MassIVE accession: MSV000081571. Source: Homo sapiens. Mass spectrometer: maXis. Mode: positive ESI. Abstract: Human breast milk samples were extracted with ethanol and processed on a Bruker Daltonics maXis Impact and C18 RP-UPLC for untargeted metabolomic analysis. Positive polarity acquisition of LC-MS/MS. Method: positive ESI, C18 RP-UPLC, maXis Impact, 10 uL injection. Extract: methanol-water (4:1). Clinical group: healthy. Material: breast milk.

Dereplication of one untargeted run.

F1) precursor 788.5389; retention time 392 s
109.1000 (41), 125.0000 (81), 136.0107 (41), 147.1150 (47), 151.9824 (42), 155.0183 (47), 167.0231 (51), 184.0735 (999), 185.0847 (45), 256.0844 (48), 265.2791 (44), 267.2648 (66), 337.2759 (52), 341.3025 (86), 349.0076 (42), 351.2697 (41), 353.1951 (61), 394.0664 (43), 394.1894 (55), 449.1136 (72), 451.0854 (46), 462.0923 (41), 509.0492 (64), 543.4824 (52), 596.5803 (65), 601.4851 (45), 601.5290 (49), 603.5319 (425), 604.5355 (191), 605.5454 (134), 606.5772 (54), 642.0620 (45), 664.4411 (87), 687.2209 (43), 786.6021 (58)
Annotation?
Main product ions: 603.5319 C39H71O4+, 601.5290 C36H74O4P+, 353.1951 C19H29O6+, 155.0183 C3H7O7+. Fragments are those of a phosphatidylserine. Mass fits PS 36:2, C42H78NO10P, as [M+H]+.

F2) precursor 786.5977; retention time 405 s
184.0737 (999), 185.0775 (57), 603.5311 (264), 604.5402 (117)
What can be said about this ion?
Peaks explained: 604.5402 C35H75NO4P+, 184.0737 C5H15NO4P+. Lipid: PC 36:2 (C44H84NO8P, [M+H]+).

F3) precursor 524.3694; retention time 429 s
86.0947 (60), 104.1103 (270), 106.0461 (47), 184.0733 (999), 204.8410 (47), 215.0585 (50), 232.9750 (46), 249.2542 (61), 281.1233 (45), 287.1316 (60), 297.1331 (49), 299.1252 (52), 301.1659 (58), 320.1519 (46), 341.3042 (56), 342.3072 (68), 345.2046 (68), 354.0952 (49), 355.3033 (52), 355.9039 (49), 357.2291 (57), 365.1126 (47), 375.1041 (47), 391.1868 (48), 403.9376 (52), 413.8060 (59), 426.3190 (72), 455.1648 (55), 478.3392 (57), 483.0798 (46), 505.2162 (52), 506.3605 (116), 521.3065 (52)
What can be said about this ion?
Fragment formulas: 506.3605 C26H53NO6P+, 345.2046 C14H34O7P+, 341.3042 C21H41O3+, 299.1252 C11H24O7P+, 184.0733 C5H15NO4P+. Composition C26H55NO7P+; not identified further. Likely class: Glycerophospholipids.

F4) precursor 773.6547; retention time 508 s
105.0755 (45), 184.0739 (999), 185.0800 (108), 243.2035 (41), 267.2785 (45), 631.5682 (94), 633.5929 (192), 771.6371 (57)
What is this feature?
Assigned ions: 267.2785 C17H35N2+, 184.0739 C5H15NO4P+. SM 39:1;O2, C44H89N2O6P, [M+H]+; sphingomyelin by its class-specific fragments.

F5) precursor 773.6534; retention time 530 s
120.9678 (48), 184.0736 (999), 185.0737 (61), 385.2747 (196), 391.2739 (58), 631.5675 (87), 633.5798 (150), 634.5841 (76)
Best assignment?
Fragments: 184.0736 C5H15NO4P+, 120.9678 C2H2O4P+. Lipid: SM 39:1;O2 (C44H89N2O6P, [M+H]+).

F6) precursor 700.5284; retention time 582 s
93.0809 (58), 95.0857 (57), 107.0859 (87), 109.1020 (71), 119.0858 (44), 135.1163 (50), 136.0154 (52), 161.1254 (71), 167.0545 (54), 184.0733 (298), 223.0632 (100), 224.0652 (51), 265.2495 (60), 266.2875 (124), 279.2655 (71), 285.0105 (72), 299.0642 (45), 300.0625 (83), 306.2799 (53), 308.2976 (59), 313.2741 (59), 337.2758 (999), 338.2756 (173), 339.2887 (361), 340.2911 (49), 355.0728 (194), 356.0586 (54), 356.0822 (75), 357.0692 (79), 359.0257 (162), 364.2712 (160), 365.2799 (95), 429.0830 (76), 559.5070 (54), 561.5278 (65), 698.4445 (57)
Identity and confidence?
Peaks explained: 339.2887 C21H39O3+, 184.0733 C5H15NO4P+. Composition C39H75NO7P+; not identified further. Likely class: Glycerophospholipids.

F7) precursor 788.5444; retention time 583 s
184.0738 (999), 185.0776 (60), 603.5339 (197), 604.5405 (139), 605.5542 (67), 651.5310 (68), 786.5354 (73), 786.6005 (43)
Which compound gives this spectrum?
Assigned ions: 651.5310 C36H76O7P+, 604.5405 C35H75NO4P+, 603.5339 C39H71O4+, 184.0738 C5H15NO4P+. Likely formula C42H78NO10P ([M+H]+, ion C42H79NO10P+).

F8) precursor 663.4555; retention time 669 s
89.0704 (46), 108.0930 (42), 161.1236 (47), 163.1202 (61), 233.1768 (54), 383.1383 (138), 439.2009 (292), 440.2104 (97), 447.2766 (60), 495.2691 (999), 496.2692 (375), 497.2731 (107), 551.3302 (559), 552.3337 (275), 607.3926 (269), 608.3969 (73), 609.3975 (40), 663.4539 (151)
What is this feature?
Fragments: 607.3926 C38H56O4P+, 551.3302 C34H48O4P+, 439.2009 C26H32O4P+. C42H63O4P, seen as [M+H]+. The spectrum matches Tris(2,4-di-tert-butylphenyl)phosphate, CC(C)(C)c1ccc(OP(=O)(Oc2ccc(C(C)(C)C)cc2C(C)(C)C)Oc2ccc(C(C)(C)C)cc2C(C)(C)C)c(C(C)(C)C)c1 (MSI level 2).

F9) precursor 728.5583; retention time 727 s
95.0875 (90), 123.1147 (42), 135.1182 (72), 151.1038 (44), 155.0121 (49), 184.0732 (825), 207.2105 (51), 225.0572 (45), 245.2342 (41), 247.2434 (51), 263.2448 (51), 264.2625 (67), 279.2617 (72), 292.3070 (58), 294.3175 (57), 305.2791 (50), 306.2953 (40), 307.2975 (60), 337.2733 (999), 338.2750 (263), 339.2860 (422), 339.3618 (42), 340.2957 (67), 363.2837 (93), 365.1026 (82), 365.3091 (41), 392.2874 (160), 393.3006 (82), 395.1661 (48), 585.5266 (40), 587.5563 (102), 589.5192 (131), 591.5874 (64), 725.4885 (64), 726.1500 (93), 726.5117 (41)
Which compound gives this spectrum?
Main product ions: 337.2733 C21H37O3+, 184.0732 C5H15NO4P+. Composition C41H79NO7P+; not identified further. Likely class: Glycerophospholipids.
